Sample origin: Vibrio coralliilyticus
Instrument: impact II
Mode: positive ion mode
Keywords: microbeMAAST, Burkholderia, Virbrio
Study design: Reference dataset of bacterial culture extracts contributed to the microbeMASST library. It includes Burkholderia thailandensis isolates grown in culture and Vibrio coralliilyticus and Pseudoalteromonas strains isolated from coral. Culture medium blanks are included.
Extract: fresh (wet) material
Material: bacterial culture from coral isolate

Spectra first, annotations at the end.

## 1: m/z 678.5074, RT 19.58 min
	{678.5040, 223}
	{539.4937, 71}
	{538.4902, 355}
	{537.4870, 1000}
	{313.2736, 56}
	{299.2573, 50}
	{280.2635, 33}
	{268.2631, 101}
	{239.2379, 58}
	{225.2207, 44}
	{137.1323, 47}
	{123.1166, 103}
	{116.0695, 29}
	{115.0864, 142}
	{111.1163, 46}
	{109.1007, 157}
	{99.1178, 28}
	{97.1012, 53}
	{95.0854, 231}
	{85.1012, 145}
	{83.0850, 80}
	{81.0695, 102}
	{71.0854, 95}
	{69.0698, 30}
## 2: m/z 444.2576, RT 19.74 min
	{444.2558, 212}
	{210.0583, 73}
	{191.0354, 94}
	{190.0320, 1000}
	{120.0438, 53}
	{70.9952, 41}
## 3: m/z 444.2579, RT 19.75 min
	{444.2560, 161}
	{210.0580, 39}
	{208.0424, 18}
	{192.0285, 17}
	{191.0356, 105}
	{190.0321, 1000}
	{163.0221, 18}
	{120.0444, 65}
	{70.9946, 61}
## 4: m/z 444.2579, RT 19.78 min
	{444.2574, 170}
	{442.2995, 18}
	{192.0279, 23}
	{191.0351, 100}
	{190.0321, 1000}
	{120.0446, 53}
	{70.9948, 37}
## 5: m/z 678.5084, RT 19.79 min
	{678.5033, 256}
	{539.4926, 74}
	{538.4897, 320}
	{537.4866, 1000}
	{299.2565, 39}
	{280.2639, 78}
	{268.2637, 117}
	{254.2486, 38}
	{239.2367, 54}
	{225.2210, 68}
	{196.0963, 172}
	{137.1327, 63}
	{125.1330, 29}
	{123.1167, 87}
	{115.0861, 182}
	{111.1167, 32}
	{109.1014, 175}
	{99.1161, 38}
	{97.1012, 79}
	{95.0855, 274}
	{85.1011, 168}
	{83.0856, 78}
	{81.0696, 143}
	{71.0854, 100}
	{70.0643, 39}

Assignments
1 (678.5074): PE 31:0, C36H72NO8P, [M+H]+; phosphatidylethanolamine by its class-specific fragments.
Fragment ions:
71.0854 C5H11+
81.0695 C6H9+
83.0850 C6H11+
85.1012 C6H13+
95.0854 C7H11+
97.1012 C7H13+
109.1007 C8H13+
111.1163 C8H15+
123.1166 C9H15+
137.1323 C10H17+
225.2207 C15H29O+
239.2379 C16H31O+
268.2631 C17H34NO+
299.2573 C18H35O3+
313.2736 C19H37O3+
537.4870 C34H65O4+
678.5040 C36H73NO8P+ (precursor)
2 (444.2576): Unknown.
3 (444.2579): No annotation.
4 (444.2579): No annotation.
5 (678.5084): PE 31:0, C36H72NO8P, [M+H]+; phosphatidylethanolamine by its class-specific fragments.
Fragment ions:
71.0854 C5H11+
81.0696 C6H9+
83.0856 C6H11+
85.1011 C6H13+
95.0855 C7H11+
97.1012 C7H13+
109.1014 C8H13+
123.1167 C9H15+
137.1327 C10H17+
196.0963 C10H14NO3+
225.2210 C15H29O+
239.2367 C16H31O+
268.2637 C17H34NO+
280.2639 C18H34NO+
537.4866 C34H65O4+
678.5033 C36H73NO8P+ (precursor)
